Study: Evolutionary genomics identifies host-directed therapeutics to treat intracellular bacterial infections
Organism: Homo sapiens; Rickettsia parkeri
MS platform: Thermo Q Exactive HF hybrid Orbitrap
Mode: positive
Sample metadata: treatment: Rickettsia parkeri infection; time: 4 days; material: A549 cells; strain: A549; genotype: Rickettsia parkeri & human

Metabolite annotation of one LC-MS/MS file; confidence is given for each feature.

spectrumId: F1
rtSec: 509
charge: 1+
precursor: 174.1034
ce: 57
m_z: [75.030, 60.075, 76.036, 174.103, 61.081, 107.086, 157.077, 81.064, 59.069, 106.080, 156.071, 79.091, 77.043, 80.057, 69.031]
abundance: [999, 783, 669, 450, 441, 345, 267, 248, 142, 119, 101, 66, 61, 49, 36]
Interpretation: Not annotated.

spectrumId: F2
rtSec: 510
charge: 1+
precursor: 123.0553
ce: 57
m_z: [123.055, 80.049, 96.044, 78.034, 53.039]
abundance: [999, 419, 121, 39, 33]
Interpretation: Nicotinamide, C6H6N2O, [M+H]+, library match (level 2). SMILES N=C(O)c1cccnc1. Compound class: Organoheterocyclic compounds / Pyridines and derivatives.
Peaks: 53.039: C4H5+ loss of C2H2N2O | 78.034: C5H4N+ loss of CH3NO | 80.049: C5H6N+ loss of HNCO | 96.044: C5H6NO+ loss of HCN | 123.055: C6H7N2O+ precursor

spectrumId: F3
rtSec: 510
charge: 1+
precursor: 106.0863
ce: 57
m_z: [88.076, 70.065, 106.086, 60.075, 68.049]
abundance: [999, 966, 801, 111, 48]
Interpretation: The ion is C4H12NO2+. Likely class: Organonitrogen compounds. Possibly formed in the source.
Peaks: 70.065: C4H8N+ loss of 2 H2O | 88.076: C4H10NO+ loss of H2O | 106.086: C4H12NO2+ precursor

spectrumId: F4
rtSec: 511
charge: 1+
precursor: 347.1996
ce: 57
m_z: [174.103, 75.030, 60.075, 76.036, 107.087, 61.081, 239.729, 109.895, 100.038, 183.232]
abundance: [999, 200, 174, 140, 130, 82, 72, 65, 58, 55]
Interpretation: Unknown.

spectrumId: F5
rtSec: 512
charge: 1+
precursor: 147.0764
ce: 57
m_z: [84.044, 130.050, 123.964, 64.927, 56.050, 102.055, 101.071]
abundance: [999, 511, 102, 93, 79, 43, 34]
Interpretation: [M+H]+ of C5H10N2O3: Glutamine, NC(=O)CCC(N)C(=O)O. Likely class: Carboxylic acids and derivatives.
Peaks: 56.050: C3H6N+ loss of C2H5NO3 | 84.044: C4H6NO+ loss of CH5NO2 | 102.055: C4H8NO2+ loss of CH3NO | 130.050: C5H8NO3+ loss of NH3
Chance of each structure for C5H10N2O3 [M+H]+: 0.92 Glutamine, NC(=O)CCC(N)C(=O)O | 0.08 none of these

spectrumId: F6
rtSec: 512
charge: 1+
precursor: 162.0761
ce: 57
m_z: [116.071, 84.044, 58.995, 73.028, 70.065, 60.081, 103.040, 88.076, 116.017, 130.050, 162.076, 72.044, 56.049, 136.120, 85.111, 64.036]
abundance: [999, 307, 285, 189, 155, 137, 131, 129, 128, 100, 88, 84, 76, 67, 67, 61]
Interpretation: C6H12NO4+; most likely C6H11NO4 as [M+H]+. No structure assigned.
Peaks: 56.049: C3H6N+ | 60.081: C3H10N+ | 70.065: C4H8N+ loss of C2H4O4 | 72.044: C3H6NO+ loss of C3H6O3 | 73.028: C3H5O2+ loss of C3H7NO2 | 84.044: C4H6NO+ loss of C2H6O3 | 88.076: C4H10NO+ loss of C2H2O3 | 103.040: C4H7O3+ loss of C2H5NO | 116.071: C5H10NO2+ loss of CH2O2 | 130.050: C5H8NO3+ loss of CH4O | 162.076: C6H12NO4+ precursor

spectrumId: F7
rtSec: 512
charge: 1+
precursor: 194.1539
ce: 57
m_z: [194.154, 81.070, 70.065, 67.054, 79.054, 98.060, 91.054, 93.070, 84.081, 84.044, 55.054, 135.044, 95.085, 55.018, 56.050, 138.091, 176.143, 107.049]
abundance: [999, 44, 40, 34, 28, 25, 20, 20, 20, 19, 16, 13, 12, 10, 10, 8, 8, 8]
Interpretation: C12H20NO+; most likely C12H19NO as [M+H]+. No structure assigned.
Peaks: 55.018: C3H3O+ | 55.054: C4H7+ | 56.050: C3H6N+ | 67.054: C5H7+ | 70.065: C4H8N+ | 79.054: C6H7+ | 81.070: C6H9+ | 84.044: C4H6NO+ | 84.081: C5H10N+ | 91.054: C7H7+ | 93.070: C7H9+ | 95.085: C7H11+ loss of C5H9NO | 98.060: C5H8NO+ loss of C7H12 | 107.049: C7H7O+ loss of C5H13N | 138.091: C8H12NO+ loss of C4H8 | 176.143: C12H18N+ loss of H2O | 194.154: C12H20NO+ precursor
Chance of each structure for C12H19NO [M+H]+: 0.15 1-azatricyclo[7.3.1.05,13]tridecan-2-one, O=C1CCC2CCCC3CCCN1C32 | 0.06 4-methyl-9-azatricyclo[7.3.0.03,5]dodecan-8-one, CC1C2CCC(=O)N3CCCC3CC12 | 0.05 C=CCC1CCCC(=O)N2CCCC12 | 0.74 none of these

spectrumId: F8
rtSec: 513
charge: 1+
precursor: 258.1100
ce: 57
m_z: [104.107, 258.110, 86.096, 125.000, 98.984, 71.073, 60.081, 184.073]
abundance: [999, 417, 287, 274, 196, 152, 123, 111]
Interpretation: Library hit: Glycero-3-phosphocholine; C8H20NO6P; [M+H]+; C[N+](C)(C)CCOP(=O)([O-])OCC(O)CO. Stereochemistry is not determined. Compound class: Lipids and lipid-like molecules / Glycerophospholipids.
Peaks: 60.081: C3H10N+ | 86.096: C5H12N+ | 98.984: H4O4P+ | 104.107: C5H14NO+ | 125.000: C2H6O4P+ | 184.073: C5H15NO4P+ loss of C3H6O2 | 258.110: C8H21NO6P+ precursor

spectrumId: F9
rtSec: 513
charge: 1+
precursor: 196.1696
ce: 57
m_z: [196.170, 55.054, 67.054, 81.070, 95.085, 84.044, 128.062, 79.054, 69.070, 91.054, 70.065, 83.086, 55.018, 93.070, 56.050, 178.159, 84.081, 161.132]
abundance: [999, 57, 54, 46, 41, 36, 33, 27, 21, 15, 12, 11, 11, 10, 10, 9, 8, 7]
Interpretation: C12H22NO+; most likely C12H21NO as [M+H]+. No structure assigned.
Peaks: 55.018: C3H3O+ | 55.054: C4H7+ | 56.050: C3H6N+ | 67.054: C5H7+ | 69.070: C5H9+ | 70.065: C4H8N+ | 79.054: C6H7+ | 81.070: C6H9+ | 83.086: C6H11+ | 84.044: C4H6NO+ | 84.081: C5H10N+ | 91.054: C7H7+ | 93.070: C7H9+ | 95.085: C7H11+ | 161.132: C12H17+ loss of H2O + NH3 | 178.159: C12H20N+ loss of H2O | 196.170: C12H22NO+ precursor
Chance of each structure for C12H21NO [M+H]+: 0.16 5-[(E)-oct-1-enyl]pyrrolidin-2-one, CCCCCCC=CC1CCC(=O)N1 | 0.84 none of these

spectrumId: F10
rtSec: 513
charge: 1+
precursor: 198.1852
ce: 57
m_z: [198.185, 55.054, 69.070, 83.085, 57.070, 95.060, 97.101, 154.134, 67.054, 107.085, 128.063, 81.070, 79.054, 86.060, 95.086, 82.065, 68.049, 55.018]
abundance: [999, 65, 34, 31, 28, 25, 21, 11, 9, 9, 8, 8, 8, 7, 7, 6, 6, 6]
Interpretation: The ion is C12H24NO+.
Peaks: 55.018: C3H3O+ | 55.054: C4H7+ | 57.070: C4H9+ | 67.054: C5H7+ | 68.049: C4H6N+ | 69.070: C5H9+ | 79.054: C6H7+ | 81.070: C6H9+ | 82.065: C5H8N+ | 83.085: C6H11+ | 86.060: C4H8NO+ | 95.086: C7H11+ | 97.101: C7H13+ | 107.085: C8H11+ loss of C4H13NO | 198.185: C12H24NO+ precursor
Chance of each structure: 0.40 Azacyclotridecan-2-one, O=C1CCCCCCCCCCCN1 as [M+H]+ | 0.08 5-aminododecanoic acid, CCCCCCCC(N)CCCC(=O)O as [M+H-H2O]+ | 0.05 CCCCCCCCC(CN)CC(=O)O as [M+H-H2O]+ (in silico) | 0.47 none of these

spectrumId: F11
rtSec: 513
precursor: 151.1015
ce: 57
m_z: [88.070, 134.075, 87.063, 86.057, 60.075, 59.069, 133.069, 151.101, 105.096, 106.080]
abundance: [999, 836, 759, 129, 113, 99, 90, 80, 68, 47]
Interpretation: Not annotated.

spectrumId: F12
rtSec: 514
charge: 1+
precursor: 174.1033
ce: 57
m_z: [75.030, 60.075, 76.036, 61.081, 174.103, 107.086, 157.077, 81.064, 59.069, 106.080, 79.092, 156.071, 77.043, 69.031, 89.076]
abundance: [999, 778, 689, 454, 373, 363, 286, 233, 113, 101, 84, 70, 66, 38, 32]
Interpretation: No annotation.
